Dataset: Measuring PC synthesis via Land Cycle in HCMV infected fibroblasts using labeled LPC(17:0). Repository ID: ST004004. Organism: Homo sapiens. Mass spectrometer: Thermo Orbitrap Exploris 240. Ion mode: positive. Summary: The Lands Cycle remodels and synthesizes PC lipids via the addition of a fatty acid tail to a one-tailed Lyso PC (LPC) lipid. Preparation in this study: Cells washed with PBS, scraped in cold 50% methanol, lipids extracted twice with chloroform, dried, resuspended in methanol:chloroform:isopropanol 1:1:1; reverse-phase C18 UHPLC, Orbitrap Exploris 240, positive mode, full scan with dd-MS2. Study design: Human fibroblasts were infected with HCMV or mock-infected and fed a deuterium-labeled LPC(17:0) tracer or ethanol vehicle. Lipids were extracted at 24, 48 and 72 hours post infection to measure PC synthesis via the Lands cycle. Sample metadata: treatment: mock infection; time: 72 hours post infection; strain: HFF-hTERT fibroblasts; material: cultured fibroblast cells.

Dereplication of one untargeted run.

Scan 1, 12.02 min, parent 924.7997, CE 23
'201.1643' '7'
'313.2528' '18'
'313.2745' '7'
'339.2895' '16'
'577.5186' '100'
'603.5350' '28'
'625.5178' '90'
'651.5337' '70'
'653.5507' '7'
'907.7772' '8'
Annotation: [M+NH4]+ of TG 56:6, C59H102O6 (rule-based lipid annotation).
Annotated peaks: 907.7772: C59H103O6+ (NH3 lost); 653.5507: C43H73O4+; 651.5337: C43H71O4+; 625.5178: C41H69O4+; 603.5350: C39H71O4+; 577.5186: C37H69O4+; 339.2895: C21H39O3+; 313.2745: C19H37O3+; 313.2528: C22H33O+; 201.1643: C15H21+

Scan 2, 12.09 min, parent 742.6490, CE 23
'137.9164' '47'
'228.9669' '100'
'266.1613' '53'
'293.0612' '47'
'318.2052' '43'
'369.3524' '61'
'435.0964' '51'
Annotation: Fragments are those of a cholesteryl ester. Mass fits CE 24:6, C51H80O2, as [M+NH4]+.
Annotated peaks: 369.3524: C27H45+

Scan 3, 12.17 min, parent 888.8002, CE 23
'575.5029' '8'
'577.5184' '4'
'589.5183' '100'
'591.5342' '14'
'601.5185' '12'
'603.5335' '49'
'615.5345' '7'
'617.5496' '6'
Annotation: Lipid: TG 53:3 (C56H102O6, [M+NH4]+). Only the total of carbons and double bonds is known.
Annotated peaks: 617.5496: C40H73O4+; 615.5345: C40H71O4+; 603.5335: C39H71O4+; 601.5185: C39H69O4+; 591.5342: C38H71O4+; 589.5183: C38H69O4+; 577.5184: C37H69O4+; 575.5029: C37H67O4+

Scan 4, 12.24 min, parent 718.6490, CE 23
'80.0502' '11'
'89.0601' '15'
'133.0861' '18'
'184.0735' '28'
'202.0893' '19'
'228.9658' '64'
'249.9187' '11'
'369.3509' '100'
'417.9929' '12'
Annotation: CE 22:4, C49H80O2, [M+NH4]+; cholesteryl ester by its class-specific fragments.
Annotated peaks: 369.3509: C27H45+; 80.0502: C5H6N+

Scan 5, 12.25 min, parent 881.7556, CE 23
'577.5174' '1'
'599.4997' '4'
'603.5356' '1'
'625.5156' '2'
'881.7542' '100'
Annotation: Ion C55H102NaO6+, likely [M+Na]+ of C55H102O6; structure open. Likely class: Glycerolipids. Confidence 0.98.
Annotated peaks: 881.7542: precursor; 625.5156: C39H70NaO4+; 603.5356: C39H71O4+; 599.4997: C37H68NaO4+

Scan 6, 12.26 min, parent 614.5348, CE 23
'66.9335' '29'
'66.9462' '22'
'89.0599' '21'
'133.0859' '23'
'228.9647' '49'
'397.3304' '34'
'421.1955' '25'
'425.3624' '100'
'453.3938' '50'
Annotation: Ion formula probably C36H72NO6+.
Annotated peaks: 453.3938: C28H53O4+; 425.3624: C26H49O4+; 397.3304: C24H45O4+

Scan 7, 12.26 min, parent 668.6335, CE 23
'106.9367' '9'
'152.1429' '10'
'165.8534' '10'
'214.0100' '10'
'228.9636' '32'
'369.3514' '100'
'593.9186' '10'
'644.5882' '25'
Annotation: Level 3: CE 18:1 | C45H78O2 | [M+NH4]+.
Annotated peaks: 369.3514: C27H45+; 152.1429: C10H18N+

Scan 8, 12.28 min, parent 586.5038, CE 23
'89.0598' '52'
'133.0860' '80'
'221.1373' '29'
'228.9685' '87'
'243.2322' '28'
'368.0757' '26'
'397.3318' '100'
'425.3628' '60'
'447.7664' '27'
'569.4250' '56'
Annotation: Ion formula probably C34H68NO6+.
Annotated peaks: 425.3628: C26H49O4+; 397.3318: C24H45O4+; 243.2322: C15H31O2+

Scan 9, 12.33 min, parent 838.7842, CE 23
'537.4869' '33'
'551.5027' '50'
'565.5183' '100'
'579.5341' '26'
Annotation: [M+NH4]+ of TG 49:0, C52H100O6 (rule-based lipid annotation).
Annotated peaks: 579.5341: C37H71O4+; 565.5183: C36H69O4+; 551.5027: C35H67O4+; 537.4869: C34H65O4+

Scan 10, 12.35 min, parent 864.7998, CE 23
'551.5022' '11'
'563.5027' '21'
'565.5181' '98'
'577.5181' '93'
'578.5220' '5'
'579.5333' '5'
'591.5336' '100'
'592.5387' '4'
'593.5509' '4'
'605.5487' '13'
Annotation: triacylglycerol; TG 51:1; C54H102O6; [M+NH4]+.
Annotated peaks: 605.5487: C39H73O4+; 593.5509: C38H73O4+; 591.5336: C38H71O4+; 579.5333: C37H71O4+; 577.5181: C37H69O4+; 565.5181: C36H69O4+; 563.5027: C36H67O4+; 551.5022: C35H67O4+

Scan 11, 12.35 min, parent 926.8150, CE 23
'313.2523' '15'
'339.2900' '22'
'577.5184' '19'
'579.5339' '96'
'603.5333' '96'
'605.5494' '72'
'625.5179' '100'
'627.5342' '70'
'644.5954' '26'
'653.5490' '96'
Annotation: triacylglycerol; TG 56:5; C59H104O6; [M+NH4]+.
Annotated peaks: 653.5490: C43H73O4+; 627.5342: C41H71O4+; 625.5179: C41H69O4+; 605.5494: C39H73O4+; 603.5333: C39H71O4+; 579.5339: C37H71O4+; 577.5184: C37H69O4+; 339.2900: C21H39O3+; 313.2523: C22H33O+

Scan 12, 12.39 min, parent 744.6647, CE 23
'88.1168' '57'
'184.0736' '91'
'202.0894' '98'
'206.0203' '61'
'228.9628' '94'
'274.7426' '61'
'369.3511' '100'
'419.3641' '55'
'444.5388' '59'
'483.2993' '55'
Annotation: [M+NH4]+ of CE 24:5, C51H82O2 (rule-based lipid annotation).
Annotated peaks: 369.3511: C27H45+

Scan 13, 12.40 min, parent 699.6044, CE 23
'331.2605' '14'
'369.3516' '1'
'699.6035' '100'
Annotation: Lipid CE 20:2 (C47H80O2, [M+Na]+); chains and positions are not fixed. Confidence 0.90.
Annotated peaks: 699.6035: precursor; 369.3516: C27H45+; 331.2605: C20H36NaO2+

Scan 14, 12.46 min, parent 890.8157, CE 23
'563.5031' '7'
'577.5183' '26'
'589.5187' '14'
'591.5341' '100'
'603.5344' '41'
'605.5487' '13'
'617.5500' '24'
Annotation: triacylglycerol; TG 53:2; C56H104O6; [M+NH4]+.
Annotated peaks: 617.5500: C40H73O4+; 605.5487: C39H73O4+; 603.5344: C39H71O4+; 591.5341: C38H71O4+; 589.5187: C38H69O4+; 577.5183: C37H69O4+; 563.5031: C36H67O4+

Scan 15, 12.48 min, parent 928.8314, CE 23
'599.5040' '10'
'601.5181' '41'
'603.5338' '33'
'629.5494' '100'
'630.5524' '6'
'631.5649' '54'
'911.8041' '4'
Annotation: [M+NH4]+ of TG 56:4, C59H106O6 (rule-based lipid annotation).
Annotated peaks: 911.8041: C59H107O6+ (NH3 lost); 631.5649: C41H75O4+; 629.5494: C41H73O4+; 603.5338: C39H71O4+; 601.5181: C39H69O4+; 599.5040: C39H67O4+

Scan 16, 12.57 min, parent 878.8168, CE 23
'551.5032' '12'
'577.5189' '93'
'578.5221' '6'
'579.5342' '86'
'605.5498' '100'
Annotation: Level 3: TG 52:1 | C55H104O6 | [M+NH4]+.
Annotated peaks: 605.5498: C39H73O4+; 579.5342: C37H71O4+; 577.5189: C37H69O4+; 551.5032: C35H67O4+

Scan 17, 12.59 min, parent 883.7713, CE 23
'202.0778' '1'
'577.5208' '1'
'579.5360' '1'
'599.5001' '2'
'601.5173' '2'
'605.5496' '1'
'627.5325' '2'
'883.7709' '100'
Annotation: Ion C55H104NaO6+, likely [M+Na]+ of C55H104O6; structure open. Likely class: Glycerolipids. Confidence 0.97.
Annotated peaks: 883.7709: precursor; 627.5325: C39H72NaO4+; 599.5001: C37H68NaO4+; 579.5360: C37H71O4+; 577.5208: C37H69O4+

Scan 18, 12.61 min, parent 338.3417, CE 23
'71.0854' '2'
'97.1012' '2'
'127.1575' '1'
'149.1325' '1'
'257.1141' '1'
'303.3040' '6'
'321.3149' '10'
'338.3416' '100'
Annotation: Ion formula C22H44NO+; adduct and structure open. Confidence 1.00.
Annotated peaks: 338.3416: precursor; 321.3149: C22H41O+ (NH3 lost); 303.3040: C22H39+ (H2O + NH3 lost); 149.1325: C11H17+; 97.1012: C7H13+; 71.0854: C5H11+

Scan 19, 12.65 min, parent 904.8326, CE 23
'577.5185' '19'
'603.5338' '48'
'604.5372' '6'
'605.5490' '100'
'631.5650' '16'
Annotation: triacylglycerol; TG 54:2; C57H106O6; [M+NH4]+.
Annotated peaks: 631.5650: C41H75O4+; 605.5490: C39H73O4+; 603.5338: C39H71O4+; 577.5185: C37H69O4+

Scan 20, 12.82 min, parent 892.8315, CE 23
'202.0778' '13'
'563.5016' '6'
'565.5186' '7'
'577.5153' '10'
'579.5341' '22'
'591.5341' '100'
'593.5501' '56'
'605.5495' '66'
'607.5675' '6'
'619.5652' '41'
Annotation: triacylglycerol; TG 53:1; C56H106O6; [M+NH4]+. Only the total of carbons and double bonds is known.
Annotated peaks: 619.5652: C40H75O4+; 607.5675: C39H75O4+; 605.5495: C39H73O4+; 593.5501: C38H73O4+; 591.5341: C38H71O4+; 579.5341: C37H71O4+; 565.5186: C36H69O4+; 563.5016: C36H67O4+

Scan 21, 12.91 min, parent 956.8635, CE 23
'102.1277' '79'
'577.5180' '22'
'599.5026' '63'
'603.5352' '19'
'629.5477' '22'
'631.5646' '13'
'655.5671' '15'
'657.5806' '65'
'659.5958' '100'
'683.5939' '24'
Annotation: Ion formula C61H114NO6+; adduct and structure open. Likely class: Glycerolipids. Confidence 0.99.
Annotated peaks: 659.5958: C43H79O4+; 657.5806: C43H77O4+; 655.5671: C43H75O4+; 631.5646: C41H75O4+; 603.5352: C39H71O4+; 599.5026: C39H67O4+; 577.5180: C37H69O4+

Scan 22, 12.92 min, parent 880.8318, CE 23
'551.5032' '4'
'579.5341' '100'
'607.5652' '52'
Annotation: [M+NH4]+ of TG 52:0, C55H106O6 (rule-based lipid annotation).
Annotated peaks: 607.5652: C39H75O4+; 579.5341: C37H71O4+; 551.5032: C35H67O4+

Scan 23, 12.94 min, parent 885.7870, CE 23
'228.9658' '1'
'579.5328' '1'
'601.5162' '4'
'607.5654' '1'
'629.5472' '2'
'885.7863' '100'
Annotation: Ion formula probably C55H106NaO6+.
Annotated peaks: 885.7863: precursor; 629.5472: C39H74NaO4+; 601.5162: C37H70NaO4+

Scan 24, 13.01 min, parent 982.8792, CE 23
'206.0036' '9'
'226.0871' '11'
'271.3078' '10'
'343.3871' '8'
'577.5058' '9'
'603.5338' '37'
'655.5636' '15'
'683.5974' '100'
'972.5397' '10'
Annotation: Lipid: TG 60:5 (C63H112O6, [M+NH4]+).
Annotated peaks: 683.5974: C45H79O4+; 603.5338: C39H71O4+; 226.0871: C14H12NO2+

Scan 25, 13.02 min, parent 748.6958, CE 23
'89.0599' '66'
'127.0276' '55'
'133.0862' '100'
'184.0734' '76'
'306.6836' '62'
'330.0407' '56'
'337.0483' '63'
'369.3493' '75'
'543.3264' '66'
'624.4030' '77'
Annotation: [M+NH4]+ of CE 24:3, C51H86O2 (rule-based lipid annotation).

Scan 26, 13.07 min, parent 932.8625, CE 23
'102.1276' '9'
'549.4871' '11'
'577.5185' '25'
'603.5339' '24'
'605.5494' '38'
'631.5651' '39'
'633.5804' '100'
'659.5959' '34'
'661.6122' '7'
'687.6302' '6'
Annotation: [M+NH4]+ of TG 56:2, C59H110O6 (rule-based lipid annotation).
Annotated peaks: 687.6302: C45H83O4+; 661.6122: C43H81O4+; 659.5959: C43H79O4+; 633.5804: C41H77O4+; 631.5651: C41H75O4+; 605.5494: C39H73O4+; 603.5339: C39H71O4+; 577.5185: C37H69O4+; 549.4871: C35H65O4+; 102.1276: C6H16N+

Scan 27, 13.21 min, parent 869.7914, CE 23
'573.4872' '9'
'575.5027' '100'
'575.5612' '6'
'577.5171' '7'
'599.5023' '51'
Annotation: Ion formula probably C55H106NaO5+.
Annotated peaks: 599.5023: C37H68NaO4+

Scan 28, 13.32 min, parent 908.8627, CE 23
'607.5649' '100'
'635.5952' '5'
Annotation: Lipid: TG 54:0 (C57H110O6, [M+NH4]+).
Annotated peaks: 635.5952: C41H79O4+; 607.5649: C39H75O4+

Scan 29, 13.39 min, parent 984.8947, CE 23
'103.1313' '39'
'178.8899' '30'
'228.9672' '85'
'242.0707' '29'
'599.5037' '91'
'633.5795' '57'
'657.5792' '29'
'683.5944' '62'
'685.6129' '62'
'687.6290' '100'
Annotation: Level 3: TG 60:4 | C63H114O6 | [M+NH4]+.
Annotated peaks: 687.6290: C45H83O4+; 685.6129: C45H81O4+; 633.5795: C41H77O4+; 599.5037: C39H67O4+

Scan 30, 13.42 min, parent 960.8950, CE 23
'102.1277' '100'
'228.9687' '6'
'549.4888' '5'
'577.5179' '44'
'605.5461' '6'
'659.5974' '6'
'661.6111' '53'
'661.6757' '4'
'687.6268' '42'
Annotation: Ion formula C61H118NO6+; adduct and structure open. Likely class: Glycerolipids. Confidence 1.00.
Annotated peaks: 687.6268: C45H83O4+; 661.6111: C43H81O4+; 659.5974: C43H79O4+; 577.5179: C37H69O4+; 549.4888: C35H65O4+

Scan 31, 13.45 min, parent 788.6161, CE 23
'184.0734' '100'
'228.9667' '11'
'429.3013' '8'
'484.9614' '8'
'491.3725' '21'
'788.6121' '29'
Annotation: phosphatidylcholine; PC 36:1; C44H86NO8P; [M+H]+.
Annotated peaks: 788.6121: precursor; 184.0734: C5H15NO4P+

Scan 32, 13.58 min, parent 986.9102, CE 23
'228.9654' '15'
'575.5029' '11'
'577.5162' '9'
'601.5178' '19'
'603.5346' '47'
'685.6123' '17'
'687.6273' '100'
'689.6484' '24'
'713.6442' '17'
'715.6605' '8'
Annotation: Level 3: TG 60:3 | C63H116O6 | [M+NH4]+.
Annotated peaks: 715.6605: C47H87O4+; 713.6442: C47H85O4+; 687.6273: C45H83O4+; 685.6123: C45H81O4+; 603.5346: C39H71O4+; 601.5178: C39H69O4+; 575.5029: C37H67O4+

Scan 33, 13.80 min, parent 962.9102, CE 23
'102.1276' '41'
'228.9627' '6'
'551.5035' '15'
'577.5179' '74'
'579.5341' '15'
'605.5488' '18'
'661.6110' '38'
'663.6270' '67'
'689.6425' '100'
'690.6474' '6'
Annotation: Ion formula C61H120NO6+; adduct and structure open. Likely class: Glycerolipids. Confidence 1.00.
Annotated peaks: 689.6425: C45H85O4+; 663.6270: C43H83O4+; 661.6110: C43H81O4+; 605.5488: C39H73O4+; 579.5341: C37H71O4+; 577.5179: C37H69O4+; 551.5035: C35H67O4+

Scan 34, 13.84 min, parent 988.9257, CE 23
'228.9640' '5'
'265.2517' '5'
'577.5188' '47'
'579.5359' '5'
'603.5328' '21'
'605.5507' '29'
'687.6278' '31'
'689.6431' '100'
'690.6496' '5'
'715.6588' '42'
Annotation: Level 3: TG 60:2 | C63H118O6 | [M+NH4]+. Only the total of carbons and double bonds is known.
Annotated peaks: 715.6588: C47H87O4+; 689.6431: C45H85O4+; 687.6278: C45H83O4+; 605.5507: C39H73O4+; 603.5328: C39H71O4+; 579.5359: C37H71O4+; 577.5188: C37H69O4+; 265.2517: C18H33O+

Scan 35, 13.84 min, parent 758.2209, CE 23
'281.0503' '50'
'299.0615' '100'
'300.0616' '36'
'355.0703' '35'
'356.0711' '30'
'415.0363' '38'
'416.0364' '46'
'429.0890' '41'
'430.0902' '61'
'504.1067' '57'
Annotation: Not annotated.

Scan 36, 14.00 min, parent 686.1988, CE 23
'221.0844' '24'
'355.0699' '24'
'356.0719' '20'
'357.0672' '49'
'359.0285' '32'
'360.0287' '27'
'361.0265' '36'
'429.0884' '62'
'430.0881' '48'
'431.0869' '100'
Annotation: No annotation.

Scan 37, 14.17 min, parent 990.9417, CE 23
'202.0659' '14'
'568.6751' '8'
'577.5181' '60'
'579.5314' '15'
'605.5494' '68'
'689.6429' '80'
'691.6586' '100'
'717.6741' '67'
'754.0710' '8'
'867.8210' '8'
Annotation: Lipid: TG 60:1 (C63H120O6, [M+NH4]+).
Annotated peaks: 717.6741: C47H89O4+; 691.6586: C45H87O4+; 689.6429: C45H85O4+; 605.5494: C39H73O4+; 577.5181: C37H69O4+

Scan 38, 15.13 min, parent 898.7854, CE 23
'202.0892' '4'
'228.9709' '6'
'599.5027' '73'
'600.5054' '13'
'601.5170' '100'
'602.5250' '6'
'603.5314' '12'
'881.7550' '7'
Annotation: Ion C57H104NO6+, likely [M+NH4]+ of C57H100O6; structure open. Likely class: Glycerolipids. Confidence 0.96.
Annotated peaks: 601.5170: C39H69O4+; 599.5027: C39H67O4+
